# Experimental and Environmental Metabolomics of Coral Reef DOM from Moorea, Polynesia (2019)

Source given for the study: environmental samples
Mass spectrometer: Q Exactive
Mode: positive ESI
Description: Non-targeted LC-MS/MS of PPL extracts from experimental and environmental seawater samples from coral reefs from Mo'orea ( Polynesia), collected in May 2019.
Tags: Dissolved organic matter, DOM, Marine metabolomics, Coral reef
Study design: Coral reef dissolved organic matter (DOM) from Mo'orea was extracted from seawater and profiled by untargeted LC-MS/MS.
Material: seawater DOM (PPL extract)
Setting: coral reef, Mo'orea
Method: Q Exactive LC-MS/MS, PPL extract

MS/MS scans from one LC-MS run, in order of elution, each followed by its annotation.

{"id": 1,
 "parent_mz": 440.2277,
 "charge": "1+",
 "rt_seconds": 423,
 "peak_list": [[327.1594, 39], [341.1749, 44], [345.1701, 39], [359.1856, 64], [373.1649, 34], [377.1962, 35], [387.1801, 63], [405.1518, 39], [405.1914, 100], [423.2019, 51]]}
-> Ion C22H34NO8+, likely [M+NH4]+ of C22H30O8; structure open. (p = 0.96).
Fragment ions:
  423.2019: C22H31O8+ loss of NH3
  405.1914: C22H29O7+ loss of H2O + NH3
  387.1801: C22H27O6+ loss of 2 H2O + NH3
  377.1962: C21H29O6+ loss of CH5NO2
  373.1649: C21H25O6+ loss of CH9NO2
  359.1856: C21H27O5+ loss of CH7NO3
  345.1701: C20H25O5+ loss of C2H9NO3
  341.1749: C21H25O4+ loss of CH9NO4
  327.1594: C20H23O4+

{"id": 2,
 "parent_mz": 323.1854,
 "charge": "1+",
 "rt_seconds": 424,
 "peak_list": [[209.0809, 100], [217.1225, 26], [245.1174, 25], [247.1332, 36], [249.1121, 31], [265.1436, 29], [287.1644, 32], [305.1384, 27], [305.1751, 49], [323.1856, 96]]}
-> Ion C18H27O5+, likely [M+H]+ of C18H26O5; structure open. (p = 0.89).
Fragment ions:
  323.1856: C18H27O5+ (precursor)
  305.1751: C18H25O4+ loss of H2O
  287.1644: C18H23O3+ loss of 2 H2O
  265.1436: C15H21O4+ loss of C3H6O
  249.1121: C14H17O4+ loss of C4H10O
  247.1332: C15H19O3+ loss of C3H8O2
  245.1174: C15H17O3+ loss of C3H10O2
  217.1225: C14H17O2+
  209.0809: C11H13O4+

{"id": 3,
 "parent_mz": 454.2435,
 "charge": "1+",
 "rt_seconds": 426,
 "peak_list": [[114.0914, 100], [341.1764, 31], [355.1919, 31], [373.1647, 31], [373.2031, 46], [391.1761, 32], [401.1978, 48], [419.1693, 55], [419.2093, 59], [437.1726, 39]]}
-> Composition C23H36NO8+; not identified further. (p = 0.98).
Fragment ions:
  391.1761: C21H27O7+ loss of C2H9NO
  373.1647: C21H25O6+ loss of C2H11NO2

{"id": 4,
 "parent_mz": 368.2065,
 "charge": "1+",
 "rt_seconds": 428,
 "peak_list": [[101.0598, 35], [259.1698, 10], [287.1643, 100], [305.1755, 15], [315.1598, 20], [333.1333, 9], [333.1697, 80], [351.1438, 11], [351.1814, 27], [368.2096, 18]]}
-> Ion C19H30NO6+, likely [M+NH4]+ of C19H26O6; structure open. (p = 0.98).
Fragment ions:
  368.2096: C19H30NO6+ (precursor)
  351.1814: C19H27O6+ loss of NH3
  333.1697: C19H25O5+ loss of H2O + NH3
  315.1598: C19H23O4+ loss of 2 H2O + NH3
  305.1755: C18H25O4+ loss of CH5NO2
  287.1643: C18H23O3+ loss of CH7NO3
  259.1698: C17H23O2+
  101.0598: C5H9O2+

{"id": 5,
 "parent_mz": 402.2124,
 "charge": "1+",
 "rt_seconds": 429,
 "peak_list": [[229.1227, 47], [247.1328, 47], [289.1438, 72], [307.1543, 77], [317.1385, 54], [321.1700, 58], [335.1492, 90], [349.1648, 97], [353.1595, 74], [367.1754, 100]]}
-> Ion C19H32NO8+, likely [M+NH4]+ of C19H28O8; structure open. (p = 0.94).
Fragment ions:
  367.1754: C19H27O7+ loss of H2O + NH3
  353.1595: C18H25O7+ loss of CH7NO
  349.1648: C19H25O6+ loss of 2 H2O + NH3
  335.1492: C18H23O6+ loss of CH9NO2
  321.1700: C18H25O5+ loss of CH7NO3
  317.1385: C18H21O5+ loss of CH11NO3
  307.1543: C17H23O5+ loss of C2H9NO3
  289.1438: C17H21O4+
